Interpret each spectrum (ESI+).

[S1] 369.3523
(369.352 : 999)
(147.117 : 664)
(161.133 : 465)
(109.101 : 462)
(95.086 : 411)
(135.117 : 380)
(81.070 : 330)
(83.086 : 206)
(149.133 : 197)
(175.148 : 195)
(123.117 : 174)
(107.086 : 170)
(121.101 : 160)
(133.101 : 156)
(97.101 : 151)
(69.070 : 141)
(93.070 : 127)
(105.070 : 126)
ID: Composition C27H45+; not identified further. Class: Steroids and steroid derivatives. Estimated probability 1.00. Retention 492 s.
Assigned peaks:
- 69.070 = C5H9+
- 81.070 = C6H9+
- 83.086 = C6H11+
- 93.070 = C7H9+
- 95.086 = C7H11+
- 97.101 = C7H13+
- 105.070 = C8H9+
- 107.086 = C8H11+
- 109.101 = C8H13+
- 121.101 = C9H13+
- 123.117 = C9H15+
- 133.101 = C10H13+
- 135.117 = C10H15+
- 147.117 = C11H15+
- 149.133 = C11H17+
- 161.133 = C12H17+
- 175.148 = C13H19+
- 369.352 = C27H45+ precursor

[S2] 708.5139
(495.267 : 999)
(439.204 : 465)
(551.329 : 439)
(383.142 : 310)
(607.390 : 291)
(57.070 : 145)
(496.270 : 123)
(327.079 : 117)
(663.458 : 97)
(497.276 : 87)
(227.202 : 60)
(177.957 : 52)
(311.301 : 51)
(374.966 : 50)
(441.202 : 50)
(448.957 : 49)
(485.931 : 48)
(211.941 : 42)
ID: No annotation. Retention 499 s.

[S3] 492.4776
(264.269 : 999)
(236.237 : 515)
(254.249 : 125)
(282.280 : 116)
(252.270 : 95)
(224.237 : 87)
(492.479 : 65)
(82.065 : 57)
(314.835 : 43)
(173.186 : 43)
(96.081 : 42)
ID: Level 3: Cer 32:1;O2 | C32H63NO3 | [M+H-H2O]+. Retention 478 s.
Assigned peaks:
- 82.065 = C5H8N+
- 96.081 = C6H10N+
- 224.237 = C15H30N+
- 236.237 = C16H30N+
- 254.249 = C16H32NO+
- 264.269 = C18H34N+
- 282.280 = C18H36NO+
- 492.479 = C32H62NO2+ precursor

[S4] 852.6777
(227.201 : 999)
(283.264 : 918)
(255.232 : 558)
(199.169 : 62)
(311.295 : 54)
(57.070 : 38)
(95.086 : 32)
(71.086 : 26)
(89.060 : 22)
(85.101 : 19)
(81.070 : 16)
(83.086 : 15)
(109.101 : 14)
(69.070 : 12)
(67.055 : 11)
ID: Likely formula C46H90O12 ([M+NH4]+, ion C46H94NO12+). Estimated probability 0.94. Retention 484 s.
Possible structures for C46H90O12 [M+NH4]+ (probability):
- CCCCCCCCCCCCCCCC(=O)OCCOCCOCCOCCOCCOCCOCCOCCOCCOC(=O)CCCCCCCCCCC, p=48%
- CCCCCCCCCCCCCC(=O)OCCOCCOCCOCCOCCOCCOCCOCCOCCOC(=O)CCCCCCCCCCCCC (in silico), p=6%
- none of these, p=46%
Assigned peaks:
- 199.169 = C12H23O2+
- 227.201 = C14H27O2+
- 255.232 = C16H31O2+
- 283.264 = C18H35O2+
- 311.295 = C20H39O2+

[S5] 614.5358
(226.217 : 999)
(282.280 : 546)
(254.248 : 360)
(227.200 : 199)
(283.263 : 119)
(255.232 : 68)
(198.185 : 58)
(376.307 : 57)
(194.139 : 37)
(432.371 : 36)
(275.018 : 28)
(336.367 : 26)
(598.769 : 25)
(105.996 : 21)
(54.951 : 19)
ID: Level 4: C36H72NO6+. Retention 480 s.
Assigned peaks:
- 198.185 = C12H24NO+
- 226.217 = C14H28NO+
- 227.200 = C14H27O2+
- 254.248 = C16H32NO+
- 255.232 = C16H31O2+
- 282.280 = C18H36NO+
- 283.263 = C18H35O2+
- 376.307 = C20H42NO5+

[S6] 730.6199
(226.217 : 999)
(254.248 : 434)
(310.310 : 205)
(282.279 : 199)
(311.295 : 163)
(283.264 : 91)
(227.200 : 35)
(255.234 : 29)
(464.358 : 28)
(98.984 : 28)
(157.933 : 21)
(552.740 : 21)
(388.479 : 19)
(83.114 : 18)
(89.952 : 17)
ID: Ion C42H84NO8+; neutral C42H83NO8, RDBE 2; structure open. Retention 500 s.
Assigned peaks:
- 226.217 = C14H28NO+
- 254.248 = C16H32NO+
- 282.279 = C18H36NO+
- 283.264 = C18H35O2+
- 310.310 = C20H40NO+
- 311.295 = C20H39O2+

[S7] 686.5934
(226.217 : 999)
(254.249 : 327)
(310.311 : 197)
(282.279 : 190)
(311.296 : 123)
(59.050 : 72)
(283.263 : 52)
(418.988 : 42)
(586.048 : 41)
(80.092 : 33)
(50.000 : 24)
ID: Best formula C40H79NO7 as [M+H]+; not identified further. Retention 503 s.
Assigned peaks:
- 59.050 = C3H7O+
- 226.217 = C14H28NO+
- 254.249 = C16H32NO+
- 282.279 = C18H36NO+
- 283.263 = C18H35O2+
- 310.311 = C20H40NO+
- 311.296 = C20H39O2+

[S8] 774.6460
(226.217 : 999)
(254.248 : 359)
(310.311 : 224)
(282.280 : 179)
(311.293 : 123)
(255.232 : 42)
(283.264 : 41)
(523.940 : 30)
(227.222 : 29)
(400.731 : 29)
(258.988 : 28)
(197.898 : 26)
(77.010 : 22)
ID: No confident match or formula. Retention 498 s.

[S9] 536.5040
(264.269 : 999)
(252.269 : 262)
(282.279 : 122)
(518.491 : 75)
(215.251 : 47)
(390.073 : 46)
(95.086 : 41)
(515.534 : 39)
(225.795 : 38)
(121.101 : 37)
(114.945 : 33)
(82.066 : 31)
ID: ceramide; Cer 18:1;O2/16:1; C34H65NO3; [M+H]+. Double-bond positions are not determined. Retention 489 s.
Assigned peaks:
- 95.086 = C7H11+
- 252.269 = C17H34N+
- 264.269 = C18H34N+
- 282.279 = C18H36NO+

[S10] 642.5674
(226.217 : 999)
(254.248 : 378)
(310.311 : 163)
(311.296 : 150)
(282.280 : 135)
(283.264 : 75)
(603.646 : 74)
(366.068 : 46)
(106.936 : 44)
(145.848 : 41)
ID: Best ion formula, uncertain: C38H76NO6+. Estimated probability 0.85. Retention 505 s.
Assigned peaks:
- 226.217 = C14H28NO+
- 254.248 = C16H32NO+
- 282.280 = C18H36NO+
- 283.264 = C18H35O2+
- 310.311 = C20H40NO+
- 311.296 = C20H39O2+

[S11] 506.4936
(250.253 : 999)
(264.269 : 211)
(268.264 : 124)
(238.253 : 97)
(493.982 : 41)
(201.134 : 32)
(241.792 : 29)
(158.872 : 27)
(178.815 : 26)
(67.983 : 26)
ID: Likely formula C33H65NO3 ([M+H-H2O]+, ion C33H64NO2+). Class: Sphingolipids. Estimated probability 0.98. Retention 492 s.
Assigned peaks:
- 238.253 = C16H32N+
- 250.253 = C17H32N+
- 264.269 = C18H34N+
- 268.264 = C17H34NO+

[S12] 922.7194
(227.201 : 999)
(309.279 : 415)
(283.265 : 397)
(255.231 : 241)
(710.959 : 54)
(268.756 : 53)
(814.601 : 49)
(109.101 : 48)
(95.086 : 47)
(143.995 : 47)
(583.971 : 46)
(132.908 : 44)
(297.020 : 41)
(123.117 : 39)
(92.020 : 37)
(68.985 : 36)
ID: Composition C50H100NO13+; not identified further. This ion alone may not settle the call. Estimated probability 0.92. Retention 483 s.
Assigned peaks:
- 95.086 = C7H11+
- 109.101 = C8H13+
- 227.201 = C14H27O2+
- 283.265 = C18H35O2+
- 309.279 = C20H37O2+

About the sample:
Sample origin: Homo sapiens
Mass spectrometer: Q Exactive
Preparation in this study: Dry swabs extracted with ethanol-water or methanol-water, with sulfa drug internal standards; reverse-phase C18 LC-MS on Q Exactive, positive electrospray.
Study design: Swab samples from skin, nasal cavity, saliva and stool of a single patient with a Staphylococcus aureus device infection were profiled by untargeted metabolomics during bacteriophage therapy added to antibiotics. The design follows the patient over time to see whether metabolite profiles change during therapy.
Run details: extract: methanol-water (4:1); time: day 18; method: C18 reverse phase, positive ESI, Q Exactive; material: saliva swab; treatment: bacteriophage therapy with antibiotics; clinical group: Staphylococcus aureus device infection
Study: Bacteriophage
Keywords: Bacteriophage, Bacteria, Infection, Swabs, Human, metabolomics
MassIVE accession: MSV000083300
